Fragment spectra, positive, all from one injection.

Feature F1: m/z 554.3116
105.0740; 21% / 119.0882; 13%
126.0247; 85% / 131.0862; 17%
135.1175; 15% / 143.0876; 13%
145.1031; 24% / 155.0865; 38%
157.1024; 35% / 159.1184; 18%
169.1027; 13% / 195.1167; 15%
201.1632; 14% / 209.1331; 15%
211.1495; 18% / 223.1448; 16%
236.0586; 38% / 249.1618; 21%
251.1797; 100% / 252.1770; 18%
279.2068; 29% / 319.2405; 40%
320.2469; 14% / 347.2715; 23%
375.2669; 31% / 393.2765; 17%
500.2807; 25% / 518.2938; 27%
Composition C29H48NO7S+; not identified further. Confidence 0.95. RT 4.4 min.
Peaks: 105.0740 C5H13S+; 119.0882 C6H15S+; 131.0862 C10H11+; 135.1175 C10H15+; 155.0865 C12H11+; 157.1024 C12H13+; 159.1184 C12H15+; 169.1027 C13H13+; 195.1167 C15H15+; 201.1632 C15H21+; 209.1331 C16H17+; 211.1495 C16H19+; 236.0586 C8H14NO5S+; 251.1797 C19H23+; 347.2715 C26H35+; 375.2669 C27H35O+; 393.2765 C27H37O2+; 518.2938 C29H44NO5S+ loss of 2 H2O

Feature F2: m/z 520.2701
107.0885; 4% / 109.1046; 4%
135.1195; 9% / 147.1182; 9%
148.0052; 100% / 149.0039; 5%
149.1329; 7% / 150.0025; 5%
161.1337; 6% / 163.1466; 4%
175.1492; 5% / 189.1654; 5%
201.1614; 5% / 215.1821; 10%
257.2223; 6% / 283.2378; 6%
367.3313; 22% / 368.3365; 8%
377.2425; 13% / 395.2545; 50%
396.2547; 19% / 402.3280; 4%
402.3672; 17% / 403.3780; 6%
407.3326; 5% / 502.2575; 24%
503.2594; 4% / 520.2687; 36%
Ion C26H43NNaO6S+, likely [M+Na]+ of C26H43NO6S; structure open. Class: Steroids and steroid derivatives. Confidence 0.96. RT 4.5 min.
Peaks: 147.1182 C11H15+; 148.0052 C2H7NNaO3S+; 149.0039 C6H6NaOS+; 149.1329 C11H17+; 161.1337 C12H17+; 175.1492 C13H19+; 189.1654 C14H21+; 215.1821 C13H27S+; 395.2545 C24H36NaO3+; 502.2575 C26H41NNaO5S+ loss of H2O; 520.2687 C26H43NNaO6S+ (precursor)

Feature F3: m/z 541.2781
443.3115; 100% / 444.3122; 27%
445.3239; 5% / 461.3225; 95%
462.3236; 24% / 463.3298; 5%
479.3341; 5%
Level 2: C26H46O8S | [M+Na]+ | CC(CCC(CCO)OS(=O)(=O)O)C1CCC2C3C(O)CC4CC(O)CCC4(C)C3CC(O)C12C. Class: Steroids and steroid derivatives. RT 4.6 min.
Peaks: 443.3115 C26H44NaO4+ loss of H2O4S; 461.3225 C26H46NaO5+ loss of SO3

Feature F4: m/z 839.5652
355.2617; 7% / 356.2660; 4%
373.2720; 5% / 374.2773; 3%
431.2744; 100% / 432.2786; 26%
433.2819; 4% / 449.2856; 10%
Composition C48H80NaO10+; not identified further. Class: Steroids and steroid derivatives. Confidence 1.00. RT 4.9 min.

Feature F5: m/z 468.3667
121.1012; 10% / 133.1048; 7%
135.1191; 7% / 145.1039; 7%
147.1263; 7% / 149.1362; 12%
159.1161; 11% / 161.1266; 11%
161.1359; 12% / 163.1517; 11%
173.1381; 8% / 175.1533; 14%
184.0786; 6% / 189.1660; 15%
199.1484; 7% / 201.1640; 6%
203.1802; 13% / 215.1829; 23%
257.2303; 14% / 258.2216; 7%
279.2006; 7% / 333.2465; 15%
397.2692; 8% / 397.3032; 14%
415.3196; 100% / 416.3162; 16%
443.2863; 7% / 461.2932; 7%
Composition C27H50NO5+; not identified further. Class: Steroids and steroid derivatives. Confidence 0.92. RT 5.8 min.
Peaks: 121.1012 C9H13+; 159.1161 C12H15+; 189.1660 C14H21+; 199.1484 C15H19+; 201.1640 C15H21+; 203.1802 C15H23+; 415.3196 C27H43O3+ loss of 2 H2O + NH3; 416.3162 C26H42NO3+ loss of CH8O2

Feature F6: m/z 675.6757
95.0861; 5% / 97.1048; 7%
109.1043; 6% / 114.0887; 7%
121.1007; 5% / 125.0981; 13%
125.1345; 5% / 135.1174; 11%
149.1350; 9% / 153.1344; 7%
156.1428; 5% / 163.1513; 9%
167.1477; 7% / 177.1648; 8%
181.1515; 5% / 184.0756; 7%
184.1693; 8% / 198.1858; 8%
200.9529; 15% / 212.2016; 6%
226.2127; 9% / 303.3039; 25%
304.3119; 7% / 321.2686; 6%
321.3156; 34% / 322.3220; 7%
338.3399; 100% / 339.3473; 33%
Composition C44H87N2O2+; not identified further. Class: Fatty Acyls. Confidence 0.99. RT 8.3 min.
Peaks: 95.0861 C7H11+; 121.1007 C9H13+; 135.1174 C10H15+; 177.1648 C13H21+; 184.1693 C11H22NO+; 198.1858 C12H24NO+; 212.2016 C13H26NO+; 321.3156 C22H41O+; 338.3399 C22H44NO+

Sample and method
Source given for the study: animalia
Mass spectrometer: maXis
Preparation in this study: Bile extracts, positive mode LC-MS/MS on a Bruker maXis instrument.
Method: positive mode LC-MS/MS, maXis
Material: bile
Data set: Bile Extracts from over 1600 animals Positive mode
Keywords: Bile Acids, Animals, Bile Salts
Accession: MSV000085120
